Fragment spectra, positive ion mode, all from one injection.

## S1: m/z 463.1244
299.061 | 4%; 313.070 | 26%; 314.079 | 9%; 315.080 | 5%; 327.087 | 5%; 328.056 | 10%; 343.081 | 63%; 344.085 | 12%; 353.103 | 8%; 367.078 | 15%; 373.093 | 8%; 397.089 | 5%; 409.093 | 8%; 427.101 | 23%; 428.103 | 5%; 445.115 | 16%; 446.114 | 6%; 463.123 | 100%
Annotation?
Composition C22H23O11+; not identified further. Possibly formed in the source. Retention time: 2.5 min.
Peaks:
  299.061 = C9H15O11+ (loss of C13H8)
  313.070 = C17H13O6+ (loss of C5H10O5)
  327.087 = C18H15O6+ (loss of C4H8O5)
  343.081 = C18H15O7+ (loss of C4H8O4)
  353.103 = C20H17O6+ (loss of C2H6O5)
  367.078 = C20H15O7+ (loss of C2H8O4)
  373.093 = C19H17O8+ (loss of C3H6O3)
  397.089 = C21H17O8+ (loss of CH6O3)
  409.093 = C22H17O8+ (loss of 3 H2O)
  427.101 = C22H19O9+ (loss of 2 H2O)
  445.115 = C22H21O10+ (loss of H2O)
  463.123 = precursor

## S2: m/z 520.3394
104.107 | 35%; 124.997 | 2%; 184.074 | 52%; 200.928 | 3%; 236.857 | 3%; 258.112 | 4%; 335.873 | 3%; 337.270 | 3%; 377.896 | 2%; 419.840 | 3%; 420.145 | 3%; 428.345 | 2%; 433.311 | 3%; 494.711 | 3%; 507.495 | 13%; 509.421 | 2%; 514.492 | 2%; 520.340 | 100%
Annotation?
Level 3: LPC 18:2 | C26H50NO7P | [M+H]+. Retention time: 7.0 min.
Peaks:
  104.107 = C5H14NO+
  520.340 = precursor

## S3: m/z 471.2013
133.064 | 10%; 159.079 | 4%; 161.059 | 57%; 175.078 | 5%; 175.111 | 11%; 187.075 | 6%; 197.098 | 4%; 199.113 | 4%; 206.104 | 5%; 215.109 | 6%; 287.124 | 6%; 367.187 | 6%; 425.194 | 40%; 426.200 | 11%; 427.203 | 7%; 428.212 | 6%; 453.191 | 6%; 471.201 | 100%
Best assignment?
[M+H]+ of C26H30O8: Limonin, CC1(C)OC2CC(=O)OCC23C1CC(=O)C1(C)C3CCC2(C)C(c3ccoc3)OC(=O)C3OC321, or an isomer much like it. Retention time: 4.8 min.
Chance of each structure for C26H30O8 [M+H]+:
  Limonin, CC1(C)OC2CC(=O)OCC23C1CC(=O)C1(C)C3CCC2(C)C(c3ccoc3)OC(=O)C3OC321 48%
  other 52%
Peaks:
  133.064 = C9H9O+
  159.079 = C11H11O+
  161.059 = C10H9O2+
  175.111 = C12H15O+
  187.075 = C12H11O2+
  199.113 = C14H15O+
  367.187 = C23H27O4+ (loss of C3H4O4)
  425.194 = C25H29O6+ (loss of CH2O2)
  453.191 = C26H29O7+ (loss of H2O)
  471.201 = precursor

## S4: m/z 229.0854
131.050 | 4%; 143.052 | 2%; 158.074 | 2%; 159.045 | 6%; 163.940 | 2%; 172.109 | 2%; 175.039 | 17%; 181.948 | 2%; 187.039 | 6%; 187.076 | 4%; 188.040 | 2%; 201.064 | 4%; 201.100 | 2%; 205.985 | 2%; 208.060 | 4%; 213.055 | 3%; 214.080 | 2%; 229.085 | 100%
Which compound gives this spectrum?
Composition C14H13O3+; not identified further. Retention time: 4.9 min.
Chance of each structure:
  Marmesin, CC(C)(O)C1Cc2cc3ccc(=O)oc3cc2O1 as [M+H-H2O]+ 4%
  CC1(C)Oc2ccc3ccc(=O)oc3c2CC1O as [M+H-H2O]+ 3%
  angenomalin, C=C(C)C1Cc2c(ccc3ccc(=O)oc23)O1 as [M+H]+ 3%
  other 90%
Peaks:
  131.050 = C9H7O+ (loss of C5H6O2)
  159.045 = C10H7O2+ (loss of C4H6O)
  175.039 = C10H7O3+ (loss of C4H6)
  187.039 = C11H7O3+ (loss of C3H6)
  187.076 = C12H11O2+ (loss of C2H2O)
  213.055 = C13H9O3+ (loss of CH4)
  229.085 = precursor

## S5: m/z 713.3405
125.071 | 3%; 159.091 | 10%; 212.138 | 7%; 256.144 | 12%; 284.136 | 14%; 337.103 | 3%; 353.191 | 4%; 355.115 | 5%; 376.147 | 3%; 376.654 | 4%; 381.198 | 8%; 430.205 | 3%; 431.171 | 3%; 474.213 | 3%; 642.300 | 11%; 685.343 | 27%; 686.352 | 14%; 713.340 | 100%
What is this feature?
Likely formula C37H44N8O7 ([M+H]+, ion C37H45N8O7+). Retention time: 4.0 min.
Chance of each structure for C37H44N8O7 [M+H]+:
  CC1NC(=O)CNC(=O)CNC(=O)C(Cc2ccccc2)NC(=O)C(Cc2c[nH]c3ccccc23)NC(=O)C2CCCN2C(=O)C2CCCN2C1=O (in silico) 21%
  other 79%
Peaks:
  125.071 = C6H9N2O+
  159.091 = C10H11N2+
  212.138 = C10H18N3O2+
  256.144 = C15H18N3O+
  284.136 = C11H18N5O4+
  642.300 = C34H40N7O6+ (loss of C3H5NO)
  685.343 = C36H45N8O6+ (loss of CO)
  713.340 = precursor

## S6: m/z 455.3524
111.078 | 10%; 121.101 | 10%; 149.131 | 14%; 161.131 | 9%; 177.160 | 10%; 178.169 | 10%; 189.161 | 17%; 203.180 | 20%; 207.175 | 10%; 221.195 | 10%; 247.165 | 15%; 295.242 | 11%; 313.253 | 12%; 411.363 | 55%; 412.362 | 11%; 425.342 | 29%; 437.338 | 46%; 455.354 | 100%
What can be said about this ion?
Composition C30H47O3+; not identified further. Retention time: 8.3 min.
Chance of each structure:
  Hederagenin, CC1(C)CCC2(C(=O)O)CCC3(C)C(=CCC4C5(C)CCC(O)C(C)(CO)C5CCC43C)C2C1 as [M+H-H2O]+ 30%
  Randialic acid B, CC1=C2C3=CCC4C5(C)CCC(O)C(C)(C)C5CCC4(C)C3(C)CCC2(C(=O)O)CCC1C as [M+H]+ 10%
  Moronic acid, CC1(C)C=C2C3CCC4C5(C)CCC(=O)C(C)(C)C5CCC4(C)C3(C)CCC2(C(=O)O)CC1 as [M+H]+ 8%
  other 52%
Peaks:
  121.101 = C9H13+
  149.131 = C11H17+
  161.131 = C12H17+
  203.180 = C15H23+
  207.175 = C14H23O+
  295.242 = C22H31+ (loss of C8H16O3)
  313.253 = C22H33O+ (loss of C8H14O2)
  411.363 = C29H47O+ (loss of CO2)
  425.342 = C29H45O2+ (loss of CH2O)
  437.338 = C30H45O2+ (loss of H2O)
  455.354 = precursor

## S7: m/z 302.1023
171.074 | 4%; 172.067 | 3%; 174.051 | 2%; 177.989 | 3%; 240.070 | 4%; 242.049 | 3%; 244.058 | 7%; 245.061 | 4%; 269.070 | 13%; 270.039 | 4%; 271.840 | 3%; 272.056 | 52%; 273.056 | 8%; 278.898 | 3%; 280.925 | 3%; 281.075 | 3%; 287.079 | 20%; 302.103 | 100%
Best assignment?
Likely formula C16H15NO5 ([M+H]+, ion C16H16NO5+). Retention time: 4.9 min.
Chance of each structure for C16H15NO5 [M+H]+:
  Citrusinine I, COc1cc(O)c2c(=O)c3cccc(O)c3n(C)c2c1OC 20%
  1,5-dihydroxy-2,3-dimethoxy-10-methyl-9-acridone, COc1cc2c(c(O)c1OC)c(=O)c1cccc(O)c1n2C 10%
  Citpressine I, COc1cc(O)c2c(=O)c3ccc(O)c(OC)c3n(C)c2c1 7%
  3,5-dihydroxy-1,4-dimethoxy-10-methylacridin-9-one, COc1cc(O)c(OC)c2c1c(=O)c1cccc(O)c1n2C 3%
  other 60%
Peaks:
  244.058 = C13H10NO4+ (loss of C3H6O)
  272.056 = C14H10NO5+ (loss of C2H6)
  302.103 = precursor

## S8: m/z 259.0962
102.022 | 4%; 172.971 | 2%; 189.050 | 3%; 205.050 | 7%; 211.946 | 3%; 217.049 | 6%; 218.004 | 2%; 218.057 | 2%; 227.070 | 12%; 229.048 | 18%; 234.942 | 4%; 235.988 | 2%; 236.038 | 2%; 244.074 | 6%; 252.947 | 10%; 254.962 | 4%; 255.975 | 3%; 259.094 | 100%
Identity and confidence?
Composition C15H15O4+; not identified further. Retention time: 5.5 min.
Chance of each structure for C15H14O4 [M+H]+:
  Xanthoxyletin, COc1c2c(cc3oc(=O)ccc13)OC(C)(C)C=C2 21%
  Alloxanthoxyletin, COc1cc2oc(=O)ccc2c2c1C=CC(C)(C)O2 7%
  Luvangetin, COc1c2c(cc3ccc(=O)oc13)C=CC(C)(C)O2 6%
  other 66%
Peaks:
  205.050 = C11H9O4+ (loss of C4H6)
  217.049 = C12H9O4+ (loss of C3H6)
  227.070 = C14H11O3+ (loss of CH4O)
  229.048 = C13H9O4+ (loss of C2H6)
  259.094 = precursor

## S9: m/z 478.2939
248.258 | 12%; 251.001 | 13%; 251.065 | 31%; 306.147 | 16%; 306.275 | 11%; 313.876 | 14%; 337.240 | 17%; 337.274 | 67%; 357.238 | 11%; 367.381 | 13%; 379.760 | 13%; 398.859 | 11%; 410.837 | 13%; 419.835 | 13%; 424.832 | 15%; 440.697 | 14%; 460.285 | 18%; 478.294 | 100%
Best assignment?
lysophosphatidylethanolamine; LPE 18:2; C23H44NO7P; [M+H]+. Retention time: 6.9 min.
Peaks:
  251.065 = C9H16O6P+
  306.147 = C13H25NO5P+ (loss of C10H20O2)
  337.274 = C21H37O3+ (loss of C2H8NO4P)
  357.238 = C16H38O6P+ (loss of C7H7NO)
  460.285 = C23H43NO6P+ (loss of H2O)
  478.294 = precursor

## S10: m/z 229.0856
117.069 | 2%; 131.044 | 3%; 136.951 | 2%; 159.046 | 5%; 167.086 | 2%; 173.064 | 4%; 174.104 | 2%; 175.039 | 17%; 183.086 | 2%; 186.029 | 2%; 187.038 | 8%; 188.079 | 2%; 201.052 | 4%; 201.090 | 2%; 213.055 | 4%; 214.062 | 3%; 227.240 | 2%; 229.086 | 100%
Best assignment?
Composition C14H13O3+; not identified further. Likely class: Coumarins and derivatives. Retention time: 3.8 min.
Peaks:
  117.069 = C9H9+ (loss of C5H4O3)
  167.086 = C13H11+ (loss of CH2O3)
  175.039 = C10H7O3+ (loss of C4H6)
  187.038 = C11H7O3+ (loss of C3H6)
  201.090 = C13H13O2+ (loss of CO)
  213.055 = C13H9O3+ (loss of CH4)
  229.086 = precursor

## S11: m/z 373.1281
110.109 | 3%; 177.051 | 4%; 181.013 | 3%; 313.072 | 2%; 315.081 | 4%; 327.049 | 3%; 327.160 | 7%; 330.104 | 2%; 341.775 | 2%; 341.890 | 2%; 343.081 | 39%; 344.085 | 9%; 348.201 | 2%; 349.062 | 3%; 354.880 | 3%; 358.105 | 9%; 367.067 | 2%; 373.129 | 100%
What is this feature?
Likely formula C20H20O7 ([M+H]+, ion C20H21O7+). Retention time: 4.5 min.
Peaks:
  181.013 = C8H5O5+ (loss of C12H16O2)
  313.072 = C17H13O6+ (loss of C3H8O)
  343.081 = C18H15O7+ (loss of C2H6)
  373.129 = precursor

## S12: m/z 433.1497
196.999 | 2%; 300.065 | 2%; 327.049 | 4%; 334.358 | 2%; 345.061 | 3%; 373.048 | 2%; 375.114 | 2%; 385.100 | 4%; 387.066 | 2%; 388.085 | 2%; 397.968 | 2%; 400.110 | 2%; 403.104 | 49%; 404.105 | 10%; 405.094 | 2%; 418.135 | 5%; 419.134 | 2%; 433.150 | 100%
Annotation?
Likely formula C22H24O9 ([M+H]+, ion C22H25O9+). Retention time: 5.5 min.
Peaks:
  345.061 = C17H13O8+ (loss of C5H12O)
  403.104 = C20H19O9+ (loss of C2H6)
  419.134 = C21H23O9+ (loss of CH2)
  433.150 = precursor

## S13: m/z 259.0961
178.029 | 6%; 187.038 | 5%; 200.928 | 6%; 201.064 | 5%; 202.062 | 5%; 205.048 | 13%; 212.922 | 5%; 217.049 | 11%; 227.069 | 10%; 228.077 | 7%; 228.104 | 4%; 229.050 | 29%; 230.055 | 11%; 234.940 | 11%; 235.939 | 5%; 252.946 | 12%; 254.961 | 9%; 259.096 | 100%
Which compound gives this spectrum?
Composition C15H15O4+; not identified further. Retention time: 6.1 min.
Peaks:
  187.038 = C11H7O3+ (loss of C4H8O)
  205.048 = C11H9O4+ (loss of C4H6)
  217.049 = C12H9O4+ (loss of C3H6)
  227.069 = C14H11O3+ (loss of CH4O)
  229.050 = C13H9O4+ (loss of C2H6)
  259.096 = precursor

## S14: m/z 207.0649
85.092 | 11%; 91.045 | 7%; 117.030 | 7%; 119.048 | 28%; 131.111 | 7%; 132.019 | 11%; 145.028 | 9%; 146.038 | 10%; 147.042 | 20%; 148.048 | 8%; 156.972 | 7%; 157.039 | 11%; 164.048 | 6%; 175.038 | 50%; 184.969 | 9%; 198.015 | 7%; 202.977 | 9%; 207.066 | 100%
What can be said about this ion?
Composition C11H11O4+; not identified further. Possibly formed in the source. Retention time: 2.8 min.
Peaks:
  119.048 = C8H7O+ (loss of C3H4O3)
  145.028 = C9H5O2+ (loss of C2H6O2)
  147.042 = C9H7O2+ (loss of C2H4O2)
  175.038 = C10H7O3+ (loss of CH4O)
  207.066 = precursor

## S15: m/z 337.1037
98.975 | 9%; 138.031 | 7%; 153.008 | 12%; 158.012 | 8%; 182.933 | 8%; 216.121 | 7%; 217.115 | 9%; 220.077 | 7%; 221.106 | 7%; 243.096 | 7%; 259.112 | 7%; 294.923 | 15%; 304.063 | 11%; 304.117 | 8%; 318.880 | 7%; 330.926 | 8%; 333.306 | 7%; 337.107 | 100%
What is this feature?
Unknown. Retention time: 5.3 min.

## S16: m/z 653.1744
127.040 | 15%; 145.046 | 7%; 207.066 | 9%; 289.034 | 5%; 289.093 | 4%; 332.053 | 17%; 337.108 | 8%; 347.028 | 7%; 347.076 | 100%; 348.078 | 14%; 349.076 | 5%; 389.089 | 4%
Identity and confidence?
Likely formula C29H32O17 ([M+H]+, ion C29H33O17+). Retention time: 3.1 min.
Chance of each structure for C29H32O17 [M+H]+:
  COc1cc(-c2oc3c(OC)c(O)cc(O)c3c(=O)c2OC2OC(COC(=O)CC(C)(O)CC(=O)O)C(O)C(O)C2O)ccc1O 29%
  COc1cc(-c2oc3cc(O)c(OC)c(O)c3c(=O)c2OC2OC(COC(=O)CC(C)(O)CC(=O)O)C(O)C(O)C2O)ccc1O (in silico) 7%
  other 64%
Peaks:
  207.066 = C11H11O4+
  289.034 = C14H9O7+
  337.108 = C20H17O5+
  347.076 = C17H15O8+
  349.076 = C13H17O11+

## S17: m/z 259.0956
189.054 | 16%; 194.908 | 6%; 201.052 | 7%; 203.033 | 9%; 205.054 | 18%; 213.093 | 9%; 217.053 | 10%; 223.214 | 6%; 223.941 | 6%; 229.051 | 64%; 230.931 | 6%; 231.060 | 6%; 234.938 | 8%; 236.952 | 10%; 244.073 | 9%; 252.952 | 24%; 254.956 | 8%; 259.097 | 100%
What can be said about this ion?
Composition C15H15O4+; not identified further. Retention time: 5.3 min.
Chance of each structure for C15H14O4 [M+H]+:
  5-Methoxyseselin, COc1cc2c(c3oc(=O)ccc13)C=CC(C)(C)O2 10%
  5-hydroxy-2,2,8-trimethylpyrano[2,3-f]chromen-10-one, Cc1cc(=O)c2c3c(c(O)cc2o1)C=CC(C)(C)O3 4%
  other 86%
Peaks:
  189.054 = C11H9O3+ (loss of C4H6O)
  203.033 = C11H7O4+ (loss of C4H8)
  213.093 = C14H13O2+ (loss of CH2O2)
  229.051 = C13H9O4+ (loss of C2H6)
  259.097 = precursor

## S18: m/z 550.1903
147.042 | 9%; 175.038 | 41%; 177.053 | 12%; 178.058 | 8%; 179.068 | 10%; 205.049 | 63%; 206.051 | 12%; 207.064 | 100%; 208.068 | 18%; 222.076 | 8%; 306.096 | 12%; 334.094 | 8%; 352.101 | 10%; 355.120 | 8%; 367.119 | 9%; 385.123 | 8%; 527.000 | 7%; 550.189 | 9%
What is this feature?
Likely formula C26H31NO12 ([M+H]+, ion C26H32NO12+). Retention time: 2.7 min.
Chance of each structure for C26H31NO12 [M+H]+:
  COc1cc(C(O)C(CO)Oc2c(OC)cc(C=CC(=O)NC(CCC(=O)O)C(=O)O)cc2OC)ccc1O (in silico) 15%
  other 85%
Peaks:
  175.038 = C10H7O3+
  177.053 = C10H9O3+
  179.068 = C10H11O3+
  205.049 = C11H9O4+
  207.064 = C11H11O4+
  222.076 = C11H12NO4+
  306.096 = C15H16NO6+
  334.094 = C16H16NO7+
  352.101 = C16H18NO8+ (loss of C10H14O4)
  367.119 = C21H19O6+ (loss of C5H13NO6)
  550.189 = precursor

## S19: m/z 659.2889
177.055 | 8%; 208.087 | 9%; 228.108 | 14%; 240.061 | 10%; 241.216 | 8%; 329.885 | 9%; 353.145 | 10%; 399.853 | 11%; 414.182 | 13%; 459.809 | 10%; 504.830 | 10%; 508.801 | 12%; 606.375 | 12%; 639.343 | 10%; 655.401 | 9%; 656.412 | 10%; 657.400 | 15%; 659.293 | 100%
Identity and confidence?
No confident match or formula. Retention time: 10.0 min.

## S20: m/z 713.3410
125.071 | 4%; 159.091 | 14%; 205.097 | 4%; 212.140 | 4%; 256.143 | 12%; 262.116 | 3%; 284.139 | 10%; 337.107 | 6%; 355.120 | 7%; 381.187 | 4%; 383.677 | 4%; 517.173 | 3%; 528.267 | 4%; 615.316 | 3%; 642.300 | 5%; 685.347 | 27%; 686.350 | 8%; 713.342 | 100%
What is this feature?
Likely formula C37H44N8O7 ([M+H]+, ion C37H45N8O7+). Retention time: 3.9 min.
Chance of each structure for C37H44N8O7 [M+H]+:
  CC1NC(=O)CNC(=O)CNC(=O)C(Cc2ccccc2)NC(=O)C(Cc2c[nH]c3ccccc23)NC(=O)C2CCCN2C(=O)C2CCCN2C1=O (in silico) 21%
  other 79%
Peaks:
  125.071 = C6H9N2O+
  159.091 = C10H11N2+
  205.097 = C11H13N2O2+
  256.143 = C15H18N3O+
  284.139 = C16H18N3O2+
  517.173 = C27H25N4O7+ (loss of C10H20N4)
  642.300 = C34H40N7O6+ (loss of C3H5NO)
  685.347 = C36H45N8O6+ (loss of CO)
  713.342 = precursor

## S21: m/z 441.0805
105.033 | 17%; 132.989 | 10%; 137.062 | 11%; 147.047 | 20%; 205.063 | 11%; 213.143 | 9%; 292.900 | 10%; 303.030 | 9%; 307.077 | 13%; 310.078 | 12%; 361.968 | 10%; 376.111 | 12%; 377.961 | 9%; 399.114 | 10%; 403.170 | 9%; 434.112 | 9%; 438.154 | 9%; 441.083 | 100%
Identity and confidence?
No confident match or formula. Retention time: 3.8 min.

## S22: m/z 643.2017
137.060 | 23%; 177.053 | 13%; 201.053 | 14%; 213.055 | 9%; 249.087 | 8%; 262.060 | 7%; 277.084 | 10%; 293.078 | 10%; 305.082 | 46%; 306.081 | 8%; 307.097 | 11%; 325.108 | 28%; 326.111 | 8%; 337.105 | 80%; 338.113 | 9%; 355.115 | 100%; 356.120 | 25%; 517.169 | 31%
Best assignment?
Composition C32H35O14+; not identified further. Retention time: 3.3 min.
Peaks:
  137.060 = C8H9O2+
  177.053 = C10H9O3+
  201.053 = C12H9O3+
  213.055 = C13H9O3+
  277.084 = C18H13O3+
  293.078 = C18H13O4+
  305.082 = C19H13O4+
  307.097 = C19H15O4+
  325.108 = C19H17O5+
  337.105 = C20H17O5+
  355.115 = C20H19O6+
  517.169 = C26H29O11+ (loss of C6H6O3)

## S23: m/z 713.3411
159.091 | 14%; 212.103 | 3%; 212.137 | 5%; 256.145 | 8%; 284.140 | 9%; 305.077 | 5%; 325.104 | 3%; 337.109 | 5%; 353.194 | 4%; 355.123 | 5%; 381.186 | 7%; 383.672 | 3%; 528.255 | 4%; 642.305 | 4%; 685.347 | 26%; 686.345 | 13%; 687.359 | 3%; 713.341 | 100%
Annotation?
Likely formula C37H44N8O7 ([M+H]+, ion C37H45N8O7+). Likely class: Carboxylic acids and derivatives. Retention time: 3.9 min.
Chance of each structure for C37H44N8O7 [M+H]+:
  CC1NC(=O)CNC(=O)CNC(=O)C(Cc2ccccc2)NC(=O)C(Cc2c[nH]c3ccccc23)NC(=O)C2CCCN2C(=O)C2CCCN2C1=O (in silico) 21%
  other 79%
Peaks:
  159.091 = C10H11N2+
  212.103 = C9H14N3O3+
  256.145 = C15H18N3O+
  284.140 = C16H18N3O2+
  642.305 = C34H40N7O6+ (loss of C3H5NO)
  685.347 = C36H45N8O6+ (loss of CO)
  713.341 = precursor

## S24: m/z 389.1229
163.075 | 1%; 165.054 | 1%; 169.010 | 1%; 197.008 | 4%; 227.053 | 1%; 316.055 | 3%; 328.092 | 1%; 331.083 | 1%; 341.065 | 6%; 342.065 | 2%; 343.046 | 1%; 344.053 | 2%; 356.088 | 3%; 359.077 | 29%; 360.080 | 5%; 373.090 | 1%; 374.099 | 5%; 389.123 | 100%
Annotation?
Putatively 5-Demethylnobiletin (C20H20O8, [M+H]+): COc1ccc(-c2cc(=O)c3c(O)c(OC)c(OC)c(OC)c3o2)cc1OC. Retention time: 6.0 min.
Peaks:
  163.075 = C10H11O2+
  165.054 = C9H9O3+
  197.008 = C8H5O6+ (loss of C12H16O2)
  227.053 = C10H11O6+ (loss of C10H10O2)
  331.083 = C17H15O7+ (loss of C3H6O)
  341.065 = C18H13O7+ (loss of C2H8O)
  359.077 = C18H15O8+ (loss of C2H6)
  373.090 = C19H17O8+ (loss of CH4)
  389.123 = precursor

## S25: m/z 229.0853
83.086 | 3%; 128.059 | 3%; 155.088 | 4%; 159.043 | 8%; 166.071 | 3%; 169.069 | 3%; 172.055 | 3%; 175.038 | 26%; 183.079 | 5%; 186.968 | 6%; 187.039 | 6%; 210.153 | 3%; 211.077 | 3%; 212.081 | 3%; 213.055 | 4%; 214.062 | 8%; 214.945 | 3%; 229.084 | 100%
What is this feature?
Composition C14H13O3+; not identified further. Retention time: 6.0 min.
Chance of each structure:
  Seselin, CC1(C)C=Cc2c(ccc3ccc(=O)oc23)O1 as [M+H]+ 11%
  Marmesin, CC(C)(O)C1Cc2cc3ccc(=O)oc3cc2O1 as [M+H-H2O]+ 4%
  2,2-dimethylpyrano[2,3-b]chromen-5-one, CC1(C)C=Cc2c(oc3ccccc3c2=O)O1 as [M+H]+ 4%
  other 81%
Peaks:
  159.043 = C10H7O2+ (loss of C4H6O)
  175.038 = C10H7O3+ (loss of C4H6)
  183.079 = C13H11O+ (loss of CH2O2)
  187.039 = C11H7O3+ (loss of C3H6)
  213.055 = C13H9O3+ (loss of CH4)
  229.084 = precursor

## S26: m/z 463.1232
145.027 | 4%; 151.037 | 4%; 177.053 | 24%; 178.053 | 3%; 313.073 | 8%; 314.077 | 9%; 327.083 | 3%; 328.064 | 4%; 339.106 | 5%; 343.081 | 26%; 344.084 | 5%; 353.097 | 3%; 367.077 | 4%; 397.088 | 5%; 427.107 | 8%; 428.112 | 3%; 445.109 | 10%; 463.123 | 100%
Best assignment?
Composition C22H23O11+; not identified further. Possibly formed in the source. Retention time: 2.5 min.
Peaks:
  177.053 = C10H9O3+
  327.083 = C18H15O6+ (loss of C4H8O5)
  339.106 = C16H19O8+ (loss of C6H4O3)
  343.081 = C18H15O7+ (loss of C4H8O4)
  367.077 = C20H15O7+ (loss of C2H8O4)
  397.088 = C21H17O8+ (loss of CH6O3)
  445.109 = C22H21O10+ (loss of H2O)
  463.123 = precursor

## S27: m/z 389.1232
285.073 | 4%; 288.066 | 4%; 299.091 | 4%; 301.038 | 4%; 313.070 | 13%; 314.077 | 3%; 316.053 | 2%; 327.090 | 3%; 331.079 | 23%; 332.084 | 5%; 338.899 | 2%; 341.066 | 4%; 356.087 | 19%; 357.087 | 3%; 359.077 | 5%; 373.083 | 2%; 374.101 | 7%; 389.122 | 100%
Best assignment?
[M+H]+ of C20H20O8: Artemetin, COc1ccc(-c2oc3cc(OC)c(OC)c(O)c3c(=O)c2OC)cc1OC, or an isomer much like it. Likely class: Flavonoids. Retention time: 5.3 min.
Chance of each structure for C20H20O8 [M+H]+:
  Artemetin, COc1ccc(-c2oc3cc(OC)c(OC)c(O)c3c(=O)c2OC)cc1OC 21%
  other 79%
Peaks:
  285.073 = C16H13O5+ (loss of C4H8O3)
  299.091 = C17H15O5+ (loss of C3H6O3)
  313.070 = C17H13O6+ (loss of C3H8O2)
  331.079 = C17H15O7+ (loss of C3H6O)
  341.066 = C18H13O7+ (loss of C2H8O)
  359.077 = C18H15O8+ (loss of C2H6)
  389.122 = precursor

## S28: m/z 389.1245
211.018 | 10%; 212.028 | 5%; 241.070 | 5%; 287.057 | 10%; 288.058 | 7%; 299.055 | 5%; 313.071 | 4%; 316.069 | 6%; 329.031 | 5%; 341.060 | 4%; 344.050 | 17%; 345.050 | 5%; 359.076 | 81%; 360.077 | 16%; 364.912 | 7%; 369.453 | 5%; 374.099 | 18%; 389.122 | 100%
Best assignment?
Likely formula C20H20O8 ([M+H]+, ion C20H21O8+). Retention time: 4.5 min.
Peaks:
  241.070 = C11H13O6+ (loss of C9H8O2)
  287.057 = C15H11O6+ (loss of C5H10O2)
  299.055 = C16H11O6+ (loss of C4H10O2)
  313.071 = C17H13O6+ (loss of C3H8O2)
  359.076 = C18H15O8+ (loss of C2H6)
  389.122 = precursor

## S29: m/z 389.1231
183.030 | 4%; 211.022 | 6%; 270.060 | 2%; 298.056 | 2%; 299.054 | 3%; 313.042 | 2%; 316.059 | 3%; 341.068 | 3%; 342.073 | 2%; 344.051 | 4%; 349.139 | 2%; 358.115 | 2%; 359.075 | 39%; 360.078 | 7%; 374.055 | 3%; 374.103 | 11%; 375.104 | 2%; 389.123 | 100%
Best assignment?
Likely formula C20H20O8 ([M+H]+, ion C20H21O8+). Retention time: 4.6 min.
Peaks:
  183.030 = C8H7O5+
  211.022 = C9H7O6+ (loss of C11H14O2)
  299.054 = C16H11O6+ (loss of C4H10O2)
  341.068 = C18H13O7+ (loss of C2H8O)
  359.075 = C18H15O8+ (loss of C2H6)
  389.123 = precursor

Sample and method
Organism: Citrus sinensis
Instrument: maXis 4G
Preparation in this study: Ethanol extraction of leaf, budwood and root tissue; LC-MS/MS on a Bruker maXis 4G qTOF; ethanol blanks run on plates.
Disease rating: 5
Genotype: rootstock Swingle
Material: Budwood
Setting: orchard grove
Health: Sick
Extract: ethanol
Strain: Valencia scion
Study: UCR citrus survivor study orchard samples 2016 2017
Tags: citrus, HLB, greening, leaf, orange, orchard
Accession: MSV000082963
